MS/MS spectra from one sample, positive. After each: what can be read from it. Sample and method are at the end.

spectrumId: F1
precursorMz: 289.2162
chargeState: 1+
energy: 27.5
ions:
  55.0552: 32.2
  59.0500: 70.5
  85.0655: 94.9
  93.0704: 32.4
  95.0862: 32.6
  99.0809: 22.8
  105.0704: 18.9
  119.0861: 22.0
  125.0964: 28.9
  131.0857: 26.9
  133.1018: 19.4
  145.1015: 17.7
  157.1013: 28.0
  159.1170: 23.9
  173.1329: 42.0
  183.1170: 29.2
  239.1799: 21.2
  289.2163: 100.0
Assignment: Ion formula C19H29O2+; adduct and structure open. (p = 1.00).
Annotated peaks: 289.2163 precursor; 239.1799 C18H23+ (CH6O2 lost); 173.1329 C13H17+; 159.1170 C12H15+; 157.1013 C12H13+; 145.1015 C11H13+; 133.1018 C10H13+; 131.0857 C10H11+; 125.0964 C8H13O+; 119.0861 C9H11+; 105.0704 C8H9+; 99.0809 C6H11O+; 95.0862 C7H11+; 93.0704 C7H9+; 85.0655 C5H9O+; 59.0500 C3H7O+; 55.0552 C4H7+

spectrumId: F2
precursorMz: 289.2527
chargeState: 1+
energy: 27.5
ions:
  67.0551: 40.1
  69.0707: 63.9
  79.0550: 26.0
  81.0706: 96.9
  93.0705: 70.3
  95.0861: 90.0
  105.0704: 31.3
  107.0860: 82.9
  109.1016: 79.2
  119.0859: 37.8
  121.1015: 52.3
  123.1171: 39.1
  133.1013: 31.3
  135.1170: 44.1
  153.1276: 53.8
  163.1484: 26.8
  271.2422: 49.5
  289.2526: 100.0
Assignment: Ion formula C20H33O+; adduct and structure open. (p = 1.00).
Annotated peaks: 289.2526 precursor; 271.2422 C20H31+ (H2O lost); 163.1484 C12H19+; 153.1276 C10H17O+; 135.1170 C10H15+; 133.1013 C10H13+; 123.1171 C9H15+; 121.1015 C9H13+; 119.0859 C9H11+; 109.1016 C8H13+; 107.0860 C8H11+; 105.0704 C8H9+; 95.0861 C7H11+; 93.0705 C7H9+; 81.0706 C6H9+; 79.0550 C6H7+; 69.0707 C5H9+; 67.0551 C5H7+

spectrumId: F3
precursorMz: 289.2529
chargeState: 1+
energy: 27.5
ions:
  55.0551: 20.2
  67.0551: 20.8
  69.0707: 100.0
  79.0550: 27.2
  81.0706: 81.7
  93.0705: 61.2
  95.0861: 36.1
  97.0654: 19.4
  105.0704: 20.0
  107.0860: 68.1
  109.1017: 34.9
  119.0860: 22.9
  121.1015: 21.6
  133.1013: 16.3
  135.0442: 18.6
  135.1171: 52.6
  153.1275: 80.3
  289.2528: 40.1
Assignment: Ion formula C20H33O+; adduct and structure open. (p = 1.00).
Annotated peaks: 289.2528 precursor; 153.1275 C10H17O+; 135.1171 C10H15+; 133.1013 C10H13+; 121.1015 C9H13+; 119.0860 C9H11+; 109.1017 C8H13+; 107.0860 C8H11+; 105.0704 C8H9+; 97.0654 C6H9O+; 95.0861 C7H11+; 93.0705 C7H9+; 81.0706 C6H9+; 79.0550 C6H7+; 69.0707 C5H9+; 67.0551 C5H7+; 55.0551 C4H7+

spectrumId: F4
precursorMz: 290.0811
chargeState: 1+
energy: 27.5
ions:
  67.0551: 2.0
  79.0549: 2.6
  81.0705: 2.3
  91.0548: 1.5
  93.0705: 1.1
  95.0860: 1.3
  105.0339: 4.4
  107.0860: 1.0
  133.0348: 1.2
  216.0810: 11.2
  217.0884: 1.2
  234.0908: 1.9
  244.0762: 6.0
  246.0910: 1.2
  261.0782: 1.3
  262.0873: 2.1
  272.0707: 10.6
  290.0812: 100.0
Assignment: Formula C18H11NO3, ion [M+H]+. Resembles 2-(3-Hydroxyquinolin-2-yl)indene-1,3-dione (O=C1c2ccccc2C(=O)C1c1nc2ccccc2cc1O) but not peak for peak; possibly an isomer. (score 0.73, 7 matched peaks).
Annotated peaks: 290.0812 precursor; 272.0707 C18H10NO2+ (H2O lost); 262.0873 C17H12NO2+ (CO lost); 246.0910 C17H12NO+ (CO2 lost); 244.0762 C17H10NO+ (CH2O2 lost); 216.0810 C16H10N+ (C2H2O3 lost); 105.0339 C7H5O+

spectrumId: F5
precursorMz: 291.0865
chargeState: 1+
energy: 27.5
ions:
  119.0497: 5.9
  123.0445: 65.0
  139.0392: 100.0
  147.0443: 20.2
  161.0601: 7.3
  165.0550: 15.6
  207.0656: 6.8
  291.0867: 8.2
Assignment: Putatively epicatechin (C15H14O6, [M+H]+): Oc1cc(O)c2c(c1)OC(c1ccc(O)c(O)c1)C(O)C2 Ambiguous: 3`,4,4`,5,7-Pentahydroxyflavan (Oc1cc(O)c2c(c1)OC(c1ccc(O)c(O)c1)CC2O) fits too. (Phenylpropanoids and polyketides / Flavonoids).
Annotated peaks: 291.0867 precursor; 207.0656 C11H11O4+ (C4H4O2 lost); 165.0550 C9H9O3+; 161.0601 C10H9O2+; 147.0443 C9H7O2+; 139.0392 C7H7O3+; 123.0445 C7H7O2+; 119.0497 C8H7O+

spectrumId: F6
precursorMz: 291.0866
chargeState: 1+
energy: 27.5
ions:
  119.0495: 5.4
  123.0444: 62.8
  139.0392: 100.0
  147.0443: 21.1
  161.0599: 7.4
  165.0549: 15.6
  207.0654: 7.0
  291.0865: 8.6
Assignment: [M+H]+, C15H14O6, Oc1cc(O)c2c(c1)OC(c1ccc(O)c(O)c1)C(O)C2, epicatechin [level 2] Could also be 3`,4,4`,5,7-Pentahydroxyflavan (Oc1cc(O)c2c(c1)OC(c1ccc(O)c(O)c1)CC2O). Belongs to Flavonoids.
Annotated peaks: 291.0865 precursor; 207.0654 C11H11O4+ (C4H4O2 lost); 165.0549 C9H9O3+; 161.0599 C10H9O2+; 147.0443 C9H7O2+; 139.0392 C7H7O3+; 123.0444 C7H7O2+; 119.0495 C8H7O+

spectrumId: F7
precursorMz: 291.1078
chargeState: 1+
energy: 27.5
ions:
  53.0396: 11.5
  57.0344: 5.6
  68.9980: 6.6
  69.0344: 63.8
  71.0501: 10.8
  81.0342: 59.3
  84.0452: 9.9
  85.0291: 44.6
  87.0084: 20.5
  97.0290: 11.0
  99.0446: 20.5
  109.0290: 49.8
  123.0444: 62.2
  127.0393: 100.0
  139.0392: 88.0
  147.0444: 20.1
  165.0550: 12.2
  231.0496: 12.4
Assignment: Ion formula C12H19O8+; adduct and structure open. (p = 0.99).
Annotated peaks: 231.0496 C9H11O7+ (C3H8O lost); 165.0550 C9H9O3+; 147.0444 C9H7O2+; 139.0392 C7H7O3+; 127.0393 C6H7O3+; 123.0444 C7H7O2+; 109.0290 C6H5O2+; 99.0446 C5H7O2+; 97.0290 C5H5O2+; 87.0084 C3H3O3+; 85.0291 C4H5O2+; 81.0342 C5H5O+; 71.0501 C4H7O+; 69.0344 C4H5O+; 68.9980 C3HO2+; 57.0344 C3H5O+; 53.0396 C4H5+

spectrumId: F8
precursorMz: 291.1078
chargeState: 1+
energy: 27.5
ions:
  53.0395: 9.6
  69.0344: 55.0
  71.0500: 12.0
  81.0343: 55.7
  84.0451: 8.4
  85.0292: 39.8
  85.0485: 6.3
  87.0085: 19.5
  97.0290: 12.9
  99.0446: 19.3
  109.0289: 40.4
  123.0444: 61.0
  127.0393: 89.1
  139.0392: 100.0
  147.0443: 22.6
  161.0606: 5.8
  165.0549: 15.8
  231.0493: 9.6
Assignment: Ion formula C12H19O8+; adduct and structure open. (p = 0.99).
Annotated peaks: 165.0549 C9H9O3+; 161.0606 C10H9O2+; 147.0443 C9H7O2+; 139.0392 C7H7O3+; 127.0393 C6H7O3+; 123.0444 C7H7O2+; 109.0289 C6H5O2+; 99.0446 C5H7O2+; 97.0290 C5H5O2+; 87.0085 C3H3O3+; 85.0292 C4H5O2+; 81.0343 C5H5O+; 71.0500 C4H7O+; 69.0344 C4H5O+; 53.0395 C4H5+

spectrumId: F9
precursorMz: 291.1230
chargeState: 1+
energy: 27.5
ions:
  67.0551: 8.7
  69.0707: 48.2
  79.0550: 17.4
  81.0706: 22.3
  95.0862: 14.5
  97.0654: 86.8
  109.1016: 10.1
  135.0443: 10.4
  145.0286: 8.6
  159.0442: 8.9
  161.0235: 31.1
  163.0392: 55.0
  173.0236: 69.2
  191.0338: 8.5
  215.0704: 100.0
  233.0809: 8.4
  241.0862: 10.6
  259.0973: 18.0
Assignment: Ion formula C16H19O5+; adduct and structure open. (p = 0.97).
Annotated peaks: 259.0973 C15H15O4+ (CH4O lost); 241.0862 C15H13O3+ (CH6O2 lost); 233.0809 C13H13O4+ (C3H6O lost); 215.0704 C13H11O3+ (C3H8O2 lost); 191.0338 C10H7O4+; 163.0392 C9H7O3+; 161.0235 C9H5O3+; 159.0442 C10H7O2+; 145.0286 C9H5O2+; 135.0443 C8H7O2+; 109.1016 C8H13+; 97.0654 C6H9O+; 95.0862 C7H11+; 81.0706 C6H9+; 79.0550 C6H7+; 69.0707 C5H9+; 67.0551 C5H7+

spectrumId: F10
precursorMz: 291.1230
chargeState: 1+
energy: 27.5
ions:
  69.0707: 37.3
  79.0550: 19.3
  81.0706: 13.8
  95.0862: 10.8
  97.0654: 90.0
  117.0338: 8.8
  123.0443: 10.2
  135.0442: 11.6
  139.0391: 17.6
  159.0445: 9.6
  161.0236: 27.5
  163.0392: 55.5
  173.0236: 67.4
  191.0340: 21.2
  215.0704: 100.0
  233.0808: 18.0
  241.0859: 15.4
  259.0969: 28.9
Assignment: Ion formula C16H19O5+; adduct and structure open. (p = 0.97).
Annotated peaks: 259.0969 C15H15O4+ (CH4O lost); 241.0859 C15H13O3+ (CH6O2 lost); 233.0808 C13H13O4+ (C3H6O lost); 215.0704 C13H11O3+ (C3H8O2 lost); 191.0340 C10H7O4+; 163.0392 C9H7O3+; 161.0236 C9H5O3+; 159.0445 C10H7O2+; 139.0391 C7H7O3+; 135.0442 C8H7O2+; 123.0443 C7H7O2+; 117.0338 C8H5O+; 97.0654 C6H9O+; 95.0862 C7H11+; 81.0706 C6H9+; 79.0550 C6H7+; 69.0707 C5H9+

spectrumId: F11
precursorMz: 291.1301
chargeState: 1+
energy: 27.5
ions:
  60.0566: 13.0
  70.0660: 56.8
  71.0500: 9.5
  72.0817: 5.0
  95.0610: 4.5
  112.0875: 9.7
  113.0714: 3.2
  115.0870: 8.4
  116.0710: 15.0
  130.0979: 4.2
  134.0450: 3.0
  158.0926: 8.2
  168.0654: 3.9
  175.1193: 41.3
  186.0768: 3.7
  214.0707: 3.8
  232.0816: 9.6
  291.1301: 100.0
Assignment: C10H19N4O6+; most likely C10H18N4O6 as [M+H]+. No structure assigned. Class: Carboxylic acids and derivatives. (p = 0.98).
Candidates for C10H18N4O6 [M+H]+, with the chance of each: N=C(N)NCCCC(NC(=O)CC(O)C(=O)O)C(=O)O, p=0.12; Argininosuccinic acid, N=C(NCCCC(N)C(=O)O)NC(CC(=O)O)C(=O)O, p=0.06; something else, p=0.82
Annotated peaks: 291.1301 precursor; 232.0816 C9H14NO6+ (CH5N3 lost); 214.0707 C9H12NO5+ (CH7N3O lost); 186.0768 C8H12NO4+; 175.1193 C6H15N4O2+; 168.0654 C8H10NO3+; 158.0926 C6H12N3O2+; 134.0450 C4H8NO4+; 130.0979 C5H12N3O+; 116.0710 C5H10NO2+; 115.0870 C5H11N2O+; 113.0714 C5H9N2O+; 112.0875 C5H10N3+; 95.0610 C5H7N2+; 72.0817 C4H10N+; 71.0500 C4H7O+; 70.0660 C4H8N+

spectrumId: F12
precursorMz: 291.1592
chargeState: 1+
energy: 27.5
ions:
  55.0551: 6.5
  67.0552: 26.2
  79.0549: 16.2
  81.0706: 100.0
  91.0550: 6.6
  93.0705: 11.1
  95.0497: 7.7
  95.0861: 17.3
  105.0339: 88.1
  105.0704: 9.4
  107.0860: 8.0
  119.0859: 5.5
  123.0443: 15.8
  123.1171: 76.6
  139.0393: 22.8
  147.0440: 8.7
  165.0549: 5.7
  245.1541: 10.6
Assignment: C17H23O4+; most likely C17H22O4 as [M+H]+. No structure assigned. (p = 0.90).
Annotated peaks: 245.1541 C16H21O2+ (CH2O2 lost); 165.0549 C9H9O3+; 147.0440 C9H7O2+; 139.0393 C7H7O3+; 123.1171 C9H15+; 123.0443 C7H7O2+; 119.0859 C9H11+; 107.0860 C8H11+; 105.0704 C8H9+; 105.0339 C7H5O+; 95.0861 C7H11+; 95.0497 C6H7O+; 93.0705 C7H9+; 91.0550 C7H7+; 81.0706 C6H9+; 79.0549 C6H7+; 67.0552 C5H7+; 55.0551 C4H7+

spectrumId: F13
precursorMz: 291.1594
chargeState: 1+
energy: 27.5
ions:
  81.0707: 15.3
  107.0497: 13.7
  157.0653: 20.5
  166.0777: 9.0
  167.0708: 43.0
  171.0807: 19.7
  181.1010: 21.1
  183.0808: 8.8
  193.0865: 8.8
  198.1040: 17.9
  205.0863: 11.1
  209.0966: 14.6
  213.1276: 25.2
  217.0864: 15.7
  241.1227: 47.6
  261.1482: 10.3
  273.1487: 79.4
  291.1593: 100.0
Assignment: Ion formula C17H23O4+; adduct and structure open. (p = 1.00).
Annotated peaks: 291.1593 precursor; 273.1487 C17H21O3+ (H2O lost); 241.1227 C16H17O2+ (CH6O2 lost); 217.0864 C13H13O3+ (C4H10O lost); 213.1276 C15H17O+ (C2H6O3 lost); 209.0966 C15H13O+ (C2H10O3 lost); 205.0863 C12H13O3+ (C5H10O lost); 198.1040 C14H14O+•; 193.0865 C11H13O3+ (C6H10O lost); 181.1010 C14H13+; 171.0807 C12H11O+; 167.0708 C9H11O3+; 157.0653 C11H9O+; 107.0497 C7H7O+; 81.0707 C6H9+

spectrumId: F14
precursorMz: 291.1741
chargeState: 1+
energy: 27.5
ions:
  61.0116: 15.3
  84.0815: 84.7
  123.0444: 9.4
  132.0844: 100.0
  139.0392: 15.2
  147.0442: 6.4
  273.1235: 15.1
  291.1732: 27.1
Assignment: Level 3: related to the [M+H]+ ion of Met-Leu, CSCCC(N)C(=O)NC(CC(C)C)C(=O)O, with +C2H4 (+28.0313 Da). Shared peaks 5, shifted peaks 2. Ion C13H27N2O3S+, neutral C13H26N2O3S. The link is tentative. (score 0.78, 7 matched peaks).
Annotated peaks: 291.1732 precursor; 132.0844 C6H14NS+; 84.0815 C5H10N+; 61.0116 C2H5S+

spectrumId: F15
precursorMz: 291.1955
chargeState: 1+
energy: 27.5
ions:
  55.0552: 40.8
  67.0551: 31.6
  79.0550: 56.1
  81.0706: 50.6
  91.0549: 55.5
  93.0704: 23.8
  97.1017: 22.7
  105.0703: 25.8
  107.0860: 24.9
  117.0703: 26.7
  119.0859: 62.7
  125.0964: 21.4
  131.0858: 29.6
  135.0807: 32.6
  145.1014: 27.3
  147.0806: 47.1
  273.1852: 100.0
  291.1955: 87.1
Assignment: Level 3: related to FA 18:4;O, with -H2 (-2.0157 Da). (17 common, 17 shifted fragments) That gives C18H26O3 ([M+H]+). Probably two fewer hydrogens (one more ring or double bond); the site is not known. The formula is firmer than the structure.
Annotated peaks: 291.1955 precursor; 273.1852 C18H25O2+ (H2O lost); 147.0806 C10H11O+; 145.1014 C11H13+; 135.0807 C9H11O+; 131.0858 C10H11+; 125.0964 C8H13O+; 119.0859 C9H11+; 117.0703 C9H9+; 107.0860 C8H11+; 105.0703 C8H9+; 97.1017 C7H13+; 93.0704 C7H9+; 91.0549 C7H7+; 81.0706 C6H9+; 79.0550 C6H7+; 67.0551 C5H7+; 55.0552 C4H7+

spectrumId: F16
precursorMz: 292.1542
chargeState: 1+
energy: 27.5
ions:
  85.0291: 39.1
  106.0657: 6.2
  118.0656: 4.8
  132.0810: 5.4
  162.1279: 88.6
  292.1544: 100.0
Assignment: Ion formula C16H22NO4+; adduct and structure open. (p = 0.97).
Annotated peaks: 292.1544 precursor; 162.1279 C11H16N+; 132.0810 C9H10N+; 118.0656 C8H8N+; 106.0657 C7H8N+; 85.0291 C4H5O2+

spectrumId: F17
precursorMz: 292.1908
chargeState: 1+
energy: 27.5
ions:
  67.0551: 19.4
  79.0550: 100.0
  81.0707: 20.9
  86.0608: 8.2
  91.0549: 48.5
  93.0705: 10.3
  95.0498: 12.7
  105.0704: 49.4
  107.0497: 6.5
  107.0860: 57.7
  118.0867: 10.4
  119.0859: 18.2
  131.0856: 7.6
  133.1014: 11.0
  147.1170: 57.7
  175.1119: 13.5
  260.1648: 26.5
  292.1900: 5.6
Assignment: C17H26NO3+; most likely C17H25NO3 as [M+H]+. No structure assigned. (p = 0.83).
Annotated peaks: 292.1900 precursor; 260.1648 C16H22NO2+ (CH4O lost); 175.1119 C12H15O+; 147.1170 C11H15+; 133.1014 C10H13+; 131.0856 C10H11+; 119.0859 C9H11+; 118.0867 C5H12NO2+; 107.0860 C8H11+; 107.0497 C7H7O+; 105.0704 C8H9+; 95.0498 C6H7O+; 93.0705 C7H9+; 91.0549 C7H7+; 86.0608 C4H8NO+; 81.0707 C6H9+; 79.0550 C6H7+; 67.0551 C5H7+

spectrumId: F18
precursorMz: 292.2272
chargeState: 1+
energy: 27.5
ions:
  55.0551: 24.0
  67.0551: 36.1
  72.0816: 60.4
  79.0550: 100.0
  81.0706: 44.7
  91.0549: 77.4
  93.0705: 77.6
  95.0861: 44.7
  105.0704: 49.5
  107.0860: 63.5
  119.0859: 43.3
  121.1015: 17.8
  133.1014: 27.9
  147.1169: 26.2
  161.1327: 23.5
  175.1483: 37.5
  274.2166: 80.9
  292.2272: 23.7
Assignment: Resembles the [M+H]+ spectrum of rosiptor (C=C1CCC2C(CN)C(C3(C)CCC(O)CC3CO)CCC12C, m/z 322.2741); the precursor differs by -C2H6. (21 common, 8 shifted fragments) Formula C18H29NO2, [M+H]+. The formula is firmer than the structure.
Annotated peaks: 292.2272 precursor; 274.2166 C18H28NO+ (H2O lost); 175.1483 C13H19+; 161.1327 C12H17+; 147.1169 C11H15+; 133.1014 C10H13+; 121.1015 C9H13+; 119.0859 C9H11+; 107.0860 C8H11+; 105.0704 C8H9+; 95.0861 C7H11+; 93.0705 C7H9+; 91.0549 C7H7+; 81.0706 C6H9+; 79.0550 C6H7+; 67.0551 C5H7+; 55.0551 C4H7+

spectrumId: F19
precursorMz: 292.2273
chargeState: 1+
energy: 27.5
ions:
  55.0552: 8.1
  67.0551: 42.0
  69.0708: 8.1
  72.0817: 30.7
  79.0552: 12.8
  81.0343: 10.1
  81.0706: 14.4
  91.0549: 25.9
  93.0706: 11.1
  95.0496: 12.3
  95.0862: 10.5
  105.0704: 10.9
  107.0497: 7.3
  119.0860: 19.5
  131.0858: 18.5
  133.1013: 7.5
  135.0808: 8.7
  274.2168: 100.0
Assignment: C18H30NO2+; most likely C18H29NO2 as [M+H]+. No structure assigned. (p = 0.95).
Candidates for C18H29NO2 [M+H]+, with the chance of each: N-(2-hydroxy-2-methylpropyl)tetradeca-2,4,8,11-tetraenamide, CCC=CCC=CCCC=CC=CC(=O)NCC(C)(C)O, p=0.50; something else, p=0.50
Annotated peaks: 274.2168 C18H28NO+ (H2O lost); 135.0808 C9H11O+; 133.1013 C10H13+; 131.0858 C10H11+; 119.0860 C9H11+; 107.0497 C7H7O+; 105.0704 C8H9+; 95.0862 C7H11+; 95.0496 C6H7O+; 93.0706 C7H9+; 91.0549 C7H7+; 81.0706 C6H9+; 81.0343 C5H5O+; 79.0552 C6H7+; 72.0817 C4H10N+; 69.0708 C5H9+; 67.0551 C5H7+; 55.0552 C4H7+

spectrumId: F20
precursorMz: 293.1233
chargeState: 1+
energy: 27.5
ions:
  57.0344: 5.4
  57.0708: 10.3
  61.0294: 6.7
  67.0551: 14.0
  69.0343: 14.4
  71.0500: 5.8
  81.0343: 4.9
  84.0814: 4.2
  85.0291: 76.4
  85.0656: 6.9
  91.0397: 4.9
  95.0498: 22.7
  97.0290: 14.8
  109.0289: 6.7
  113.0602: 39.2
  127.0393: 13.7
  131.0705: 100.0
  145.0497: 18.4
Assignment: C12H21O8+; most likely C12H20O8 as [M+H]+. No structure assigned. (p = 0.98).
Candidates for C12H20O8 [M+H]+, with the chance of each: CC1(C)COC(=O)C1OC1OC(CO)C(O)C(O)C1O, p=0.20; something else, p=0.80
Annotated peaks: 145.0497 C6H9O4+; 131.0705 C6H11O3+; 127.0393 C6H7O3+; 113.0602 C6H9O2+; 109.0289 C6H5O2+; 97.0290 C5H5O2+; 95.0498 C6H7O+; 91.0397 C3H7O3+; 85.0656 C5H9O+; 85.0291 C4H5O2+; 81.0343 C5H5O+; 71.0500 C4H7O+; 69.0343 C4H5O+; 67.0551 C5H7+; 61.0294 C2H5O2+; 57.0708 C4H9+; 57.0344 C3H5O+

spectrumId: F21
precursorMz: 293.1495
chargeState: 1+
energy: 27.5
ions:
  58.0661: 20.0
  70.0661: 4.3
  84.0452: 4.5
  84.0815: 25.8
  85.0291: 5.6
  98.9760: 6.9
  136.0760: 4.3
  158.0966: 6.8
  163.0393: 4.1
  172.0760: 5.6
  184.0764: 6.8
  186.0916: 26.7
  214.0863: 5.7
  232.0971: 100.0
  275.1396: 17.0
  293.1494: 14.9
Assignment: C15H21N2O4+; most likely C15H20N2O4 as [M+H]+. No structure assigned. (p = 0.72).
Annotated peaks: 293.1494 precursor; 275.1396 C15H19N2O3+ (H2O lost); 232.0971 C13H14NO3+ (C2H7NO lost); 214.0863 C13H12NO2+ (C2H9NO2 lost); 186.0916 C12H12NO+; 184.0764 C12H10NO+; 172.0760 C11H10NO+; 163.0393 C9H7O3+; 158.0966 C11H12N+; 136.0760 C8H10NO+; 85.0291 C4H5O2+; 84.0815 C5H10N+; 84.0452 C4H6NO+; 70.0661 C4H8N+; 58.0661 C3H8N+

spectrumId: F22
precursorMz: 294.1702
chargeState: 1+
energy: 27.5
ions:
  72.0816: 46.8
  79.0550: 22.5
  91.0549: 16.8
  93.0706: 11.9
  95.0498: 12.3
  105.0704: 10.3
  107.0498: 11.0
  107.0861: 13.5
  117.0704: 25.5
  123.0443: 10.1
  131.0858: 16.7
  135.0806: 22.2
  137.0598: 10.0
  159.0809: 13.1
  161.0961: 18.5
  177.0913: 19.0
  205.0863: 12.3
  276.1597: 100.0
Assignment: Ion formula C16H24NO4+; adduct and structure open. (p = 1.00).
Annotated peaks: 276.1597 C16H22NO3+ (H2O lost); 205.0863 C12H13O3+ (C4H11NO lost); 177.0913 C11H13O2+; 161.0961 C11H13O+; 159.0809 C11H11O+; 137.0598 C8H9O2+; 135.0806 C9H11O+; 131.0858 C10H11+; 123.0443 C7H7O2+; 117.0704 C9H9+; 107.0861 C8H11+; 107.0498 C7H7O+; 105.0704 C8H9+; 95.0498 C6H7O+; 93.0706 C7H9+; 91.0549 C7H7+; 79.0550 C6H7+; 72.0816 C4H10N+

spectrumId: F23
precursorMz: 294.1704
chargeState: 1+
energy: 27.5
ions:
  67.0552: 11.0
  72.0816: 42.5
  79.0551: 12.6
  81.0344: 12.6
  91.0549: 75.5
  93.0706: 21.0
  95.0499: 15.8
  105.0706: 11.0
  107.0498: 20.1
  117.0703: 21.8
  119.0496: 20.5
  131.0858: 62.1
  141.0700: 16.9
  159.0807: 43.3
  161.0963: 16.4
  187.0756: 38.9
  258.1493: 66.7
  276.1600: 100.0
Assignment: Ion formula C16H24NO4+; adduct and structure open. (p = 1.00).
Annotated peaks: 276.1600 C16H22NO3+ (H2O lost); 258.1493 C16H20NO2+ (2 H2O lost); 161.0963 C11H13O+; 159.0807 C11H11O+; 141.0700 C11H9+; 131.0858 C10H11+; 119.0496 C8H7O+; 117.0703 C9H9+; 107.0498 C7H7O+; 105.0706 C8H9+; 95.0499 C6H7O+; 93.0706 C7H9+; 91.0549 C7H7+; 81.0344 C5H5O+; 79.0551 C6H7+; 72.0816 C4H10N+; 67.0552 C5H7+

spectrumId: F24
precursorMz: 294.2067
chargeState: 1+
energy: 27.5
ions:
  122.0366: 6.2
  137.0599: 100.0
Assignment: Ion formula C17H28NO3+; adduct and structure open. Class: Phenols. (p = 1.00).
Annotated peaks: 137.0599 C8H9O2+

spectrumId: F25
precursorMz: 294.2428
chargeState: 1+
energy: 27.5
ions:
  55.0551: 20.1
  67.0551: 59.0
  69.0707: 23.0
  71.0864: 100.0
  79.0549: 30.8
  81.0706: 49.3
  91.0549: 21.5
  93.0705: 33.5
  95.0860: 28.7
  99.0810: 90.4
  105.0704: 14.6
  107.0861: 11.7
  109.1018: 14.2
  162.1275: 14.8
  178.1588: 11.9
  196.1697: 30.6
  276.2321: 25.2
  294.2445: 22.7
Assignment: Ion formula C18H32NO2+; adduct and structure open. (p = 0.90).
Annotated peaks: 294.2445 precursor; 276.2321 C18H30NO+ (H2O lost); 196.1697 C12H22NO+ (C6H10O lost); 178.1588 C12H20N+; 162.1275 C11H16N+; 109.1018 C8H13+; 107.0861 C8H11+; 105.0704 C8H9+; 99.0810 C6H11O+; 95.0860 C7H11+; 93.0705 C7H9+; 91.0549 C7H7+; 81.0706 C6H9+; 79.0549 C6H7+; 71.0864 C5H11+; 69.0707 C5H9+; 67.0551 C5H7+; 55.0551 C4H7+

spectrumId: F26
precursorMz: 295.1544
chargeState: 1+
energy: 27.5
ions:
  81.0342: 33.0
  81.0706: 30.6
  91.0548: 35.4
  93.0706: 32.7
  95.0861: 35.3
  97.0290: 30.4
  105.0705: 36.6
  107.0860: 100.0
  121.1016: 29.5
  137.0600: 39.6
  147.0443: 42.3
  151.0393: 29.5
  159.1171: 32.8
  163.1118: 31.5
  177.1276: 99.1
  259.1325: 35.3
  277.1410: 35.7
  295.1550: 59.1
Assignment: Formula C16H22O5 ([M+H]+), rings plus double bonds: 6. No structure assigned.
Annotated peaks: 295.1550 precursor; 177.1276 C12H17O+; 163.1118 C11H15O+; 159.1171 C12H15+; 151.0393 C8H7O3+; 147.0443 C9H7O2+; 137.0600 C8H9O2+; 121.1016 C9H13+; 107.0860 C8H11+; 105.0705 C8H9+; 97.0290 C5H5O2+; 95.0861 C7H11+; 93.0706 C7H9+; 91.0548 C7H7+; 81.0706 C6H9+; 81.0342 C5H5O+

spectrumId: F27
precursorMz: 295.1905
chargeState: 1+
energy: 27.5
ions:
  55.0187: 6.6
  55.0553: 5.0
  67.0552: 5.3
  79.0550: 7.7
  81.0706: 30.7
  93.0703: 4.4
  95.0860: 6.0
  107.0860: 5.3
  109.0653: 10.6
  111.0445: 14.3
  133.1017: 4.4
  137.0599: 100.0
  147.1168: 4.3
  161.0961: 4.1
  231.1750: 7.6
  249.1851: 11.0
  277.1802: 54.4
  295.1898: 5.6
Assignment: C17H27O4+; most likely C17H26O4 as [M+H]+. No structure assigned. (p = 0.83).
Annotated peaks: 295.1898 precursor; 277.1802 C17H25O3+ (H2O lost); 249.1851 C16H25O2+ (CH2O2 lost); 231.1750 C16H23O+ (CH2O2 + H2O lost); 161.0961 C11H13O+; 147.1168 C11H15+; 137.0599 C8H9O2+; 133.1017 C10H13+; 111.0445 C6H7O2+; 109.0653 C7H9O+; 107.0860 C8H11+; 95.0860 C7H11+; 93.0703 C7H9+; 81.0706 C6H9+; 79.0550 C6H7+; 67.0552 C5H7+; 55.0553 C4H7+; 55.0187 C3H3O+

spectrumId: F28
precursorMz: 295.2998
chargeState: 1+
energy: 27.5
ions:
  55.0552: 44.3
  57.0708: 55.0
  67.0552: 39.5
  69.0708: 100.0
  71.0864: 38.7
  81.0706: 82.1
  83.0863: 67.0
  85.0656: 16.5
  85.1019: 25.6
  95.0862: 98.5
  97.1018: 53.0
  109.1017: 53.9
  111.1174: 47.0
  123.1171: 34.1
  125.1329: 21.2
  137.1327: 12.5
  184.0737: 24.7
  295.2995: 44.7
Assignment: Ion formula C20H39O+; adduct and structure open. (p = 0.99).
Annotated peaks: 295.2995 precursor; 137.1327 C10H17+; 125.1329 C9H17+; 123.1171 C9H15+; 111.1174 C8H15+; 109.1017 C8H13+; 97.1018 C7H13+; 95.0862 C7H11+; 85.1019 C6H13+; 85.0656 C5H9O+; 83.0863 C6H11+; 81.0706 C6H9+; 71.0864 C5H11+; 69.0708 C5H9+; 67.0552 C5H7+; 57.0708 C4H9+; 55.0552 C4H7+

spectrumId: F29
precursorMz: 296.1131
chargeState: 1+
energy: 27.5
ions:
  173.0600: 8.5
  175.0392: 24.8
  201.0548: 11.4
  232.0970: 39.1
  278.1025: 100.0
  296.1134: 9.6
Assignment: C14H18NO6+; most likely C14H17NO6 as [M+H]+. No structure assigned. (p = 0.84).
Annotated peaks: 296.1134 precursor; 278.1025 C14H16NO5+ (H2O lost); 232.0970 C13H14NO3+ (CH2O2 + H2O lost); 201.0548 C12H9O3+ (C2H9NO3 lost); 175.0392 C10H7O3+; 173.0600 C11H9O2+

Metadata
Source given for the study: Zanthoxylum armatum
Acquired on: Q Exactive
Project: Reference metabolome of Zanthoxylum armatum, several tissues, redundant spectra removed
